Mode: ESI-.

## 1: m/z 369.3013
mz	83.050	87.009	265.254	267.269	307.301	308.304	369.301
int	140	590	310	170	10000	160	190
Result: Ion C22H41O4-, likely [M-H]- of C22H42O4; structure open. Collision energy 27.5.
Peaks: 87.009 C3H3O3-; 307.301 C21H39O- (loss of CH2O3); 369.301 C22H41O4- (precursor)
Possible structures for C22H42O4 [M-H]- (probability): 17% CCCCCCCCCCCCCCCCCC(=O)CC(O)CC(=O)O (in silico); 83% none of these

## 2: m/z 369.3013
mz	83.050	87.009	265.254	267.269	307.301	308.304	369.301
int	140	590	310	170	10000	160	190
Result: Ion C22H41O4-, likely [M-H]- of C22H42O4; structure open. Collision energy 27.5.
Peaks: 87.009 C3H3O3-; 307.301 C21H39O- (loss of CH2O3); 369.301 C22H41O4- (precursor)
Possible structures for C22H42O4 [M-H]- (probability): 17% CCCCCCCCCCCCCCCCCC(=O)CC(O)CC(=O)O (in silico); 83% none of these

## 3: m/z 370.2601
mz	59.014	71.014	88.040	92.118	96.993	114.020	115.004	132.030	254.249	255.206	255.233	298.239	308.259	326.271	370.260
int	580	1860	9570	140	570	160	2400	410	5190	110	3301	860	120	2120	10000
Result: The ion is C20H36NO5-. Collision energy 27.5.
Peaks: 59.014 C2H3O2-; 71.014 C3H3O2-; 88.040 C3H6NO2-; 96.993 C4HO3-; 115.004 C4H3O4-; 132.030 C4H6NO4-; 254.249 C16H32NO- (loss of C4H4O4); 255.233 C16H31O2- (loss of C4H5NO3); 298.239 C17H32NO3- (loss of C3H4O2); 326.271 C19H36NO3- (loss of CO2); 370.260 C20H36NO5- (precursor)

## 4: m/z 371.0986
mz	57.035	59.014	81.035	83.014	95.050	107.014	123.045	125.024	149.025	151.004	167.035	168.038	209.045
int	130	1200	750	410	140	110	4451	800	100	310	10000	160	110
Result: Ion C16H19O10-, likely [M-H]- of C16H20O10; structure open. Collision energy 27.5.
Peaks: 59.014 C2H3O2-; 81.035 C5H5O-; 83.014 C4H3O2-; 123.045 C7H7O2-; 125.024 C6H5O3-; 167.035 C8H7O4-

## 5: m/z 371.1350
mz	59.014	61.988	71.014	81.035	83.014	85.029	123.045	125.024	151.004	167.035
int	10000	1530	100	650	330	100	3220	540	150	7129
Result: The ion is C17H23O9-. Collision energy 27.5.
Peaks: 59.014 C2H3O2-; 81.035 C5H5O-; 123.045 C7H7O2-; 125.024 C6H5O3-; 167.035 C8H7O4-

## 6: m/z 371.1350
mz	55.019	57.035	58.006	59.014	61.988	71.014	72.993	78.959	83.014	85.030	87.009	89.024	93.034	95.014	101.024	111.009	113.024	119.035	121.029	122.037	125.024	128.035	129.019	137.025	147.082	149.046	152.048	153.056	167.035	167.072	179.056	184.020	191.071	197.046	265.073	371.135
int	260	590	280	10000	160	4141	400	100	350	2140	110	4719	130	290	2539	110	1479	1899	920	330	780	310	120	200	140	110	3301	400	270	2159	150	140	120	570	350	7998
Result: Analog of 12:4+3O fatty acyl hexoside (O=C(O)CC1CCC(=O)C1CC=CCCOC1OC(CO)C(O)C(O)C1O); mass difference -16.0313, -CH4. Likely C17H24O9, observed as [M-H]-. The scaffold is a hypothesis. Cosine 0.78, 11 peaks. Collision energy 27.5.
Peaks: 55.019 C3H3O-; 57.035 C3H5O-; 59.014 C2H3O2-; 71.014 C3H3O2-; 72.993 C2HO3-; 83.014 C4H3O2-; 85.030 C4H5O2-; 89.024 C3H5O3-; 95.014 C5H3O2-; 101.024 C4H5O3-; 113.024 C5H5O3-; 119.035 C4H7O4-; 147.082 C10H11O-; 191.071 C11H11O3- (loss of C6H12O6); 371.135 C17H23O9- (precursor)

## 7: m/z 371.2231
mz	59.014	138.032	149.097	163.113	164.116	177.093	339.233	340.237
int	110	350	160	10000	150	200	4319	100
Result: Tentative composition C23H31O4-. Collision energy 27.5.
Peaks: 163.113 C11H15O-

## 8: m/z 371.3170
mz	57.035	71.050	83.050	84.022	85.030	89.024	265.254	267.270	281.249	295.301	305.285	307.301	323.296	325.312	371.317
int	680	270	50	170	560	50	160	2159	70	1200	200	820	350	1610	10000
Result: The ion is C22H43O4-. Collision energy 27.5.
Peaks: 57.035 C3H5O-; 71.050 C4H7O-; 85.030 C4H5O2-; 265.254 C18H33O- (loss of C4H10O3); 267.270 C18H35O- (loss of C4H8O3); 295.301 C20H39O- (loss of C2H4O3); 305.285 C21H37O- (loss of CH6O3); 307.301 C21H39O- (loss of CH2O2 + H2O); 323.296 C21H39O2- (loss of CH4O2); 325.312 C21H41O2- (loss of CH2O2); 371.317 C22H43O4- (precursor)

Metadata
Study organism: Glycine max
Acquired on: Q Exactive
Data set: Reference metabolome of Glycine max, several tissues, redundant spectra removed
